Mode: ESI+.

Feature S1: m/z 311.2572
55.055 40 C4H7+
67.054 38 C5H7+
69.070 92 C5H9+
81.070 68 C6H9+
83.086 72 C6H11+
95.085 74 C7H11+
97.101 58 C7H13+
121.101 46 C9H13+
135.117 41 C10H15+
311.257 100 C19H35O3+ (precursor)
What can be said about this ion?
Composition C19H35O3+; not identified further. Class: Glycerolipids. Eluted at 9.2 min.

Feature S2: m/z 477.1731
239.125 5 C11H20NaO4+
291.048 48 C12H12NaO7+
309.028 10
309.058 46 C12H14NaO8+
321.131 21
327.039 17
459.134 9
459.163 100 C22H28NaO9+ loss of H2O
477.174 61 C22H30NaO10+ (precursor)
What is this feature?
C22H30NaO10+; most likely C22H30O10 as [M+Na]+. No structure assigned. Eluted at 5.1 min.

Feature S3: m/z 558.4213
57.034 10 C3H5O+
59.050 100 C3H7O+
115.076 5 C6H11O2+
117.091 33 C6H13O2+
175.133 6 C9H19O3+
447.348 4
Which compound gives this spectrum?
C27H56O10, seen as [M+NH4]+; assigned to PPG (9), CC(O)COC(C)COC(C)COC(C)COC(C)COC(C)COC(C)COC(C)COC(C)CO. Class: Organooxygen compounds. Eluted at 11.0 min.
Chance of each structure for C27H56O10 [M+NH4]+: 97% PPG (9), CC(O)COC(C)COC(C)COC(C)COC(C)COC(C)COC(C)COC(C)COC(C)CO | 3% not listed

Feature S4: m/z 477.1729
161.021 4 C7H6NaO3+
163.073 4 C8H12NaO2+
207.099 5 C10H16NaO3+
269.135 5 C12H22NaO5+
287.821 5
291.047 30 C12H12NaO7+
309.057 52 C12H14NaO8+
321.131 56
459.163 100 C22H28NaO9+ loss of H2O
477.173 43 C22H30NaO10+ (precursor)
Annotation?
C22H30NaO10+; most likely C22H30O10 as [M+Na]+. No structure assigned. Eluted at 5.2 min.

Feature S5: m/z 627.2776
279.119 5 C13H20NaO5+
291.046 25 C12H12NaO7+
357.146 17 C22H22NaO3+
371.146 4 C19H24NaO6+
441.151 22 C22H26NaO8+
458.797 4
459.161 100
604.348 4
609.266 6 C32H42NaO10+ loss of H2O
627.276 80 C32H44NaO11+ (precursor)
Identity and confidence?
C32H44NaO11+; most likely C32H44O11 as [M+Na]+. No structure assigned. Eluted at 8.9 min.

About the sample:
Organism: Methanobacterium
Instrument: Q-Exactive
Treatment: unlabelled
Genotype: wild type
Method: Q-Exactive, MS2 high resolution
Project: Methanobacter - Natural Product screen
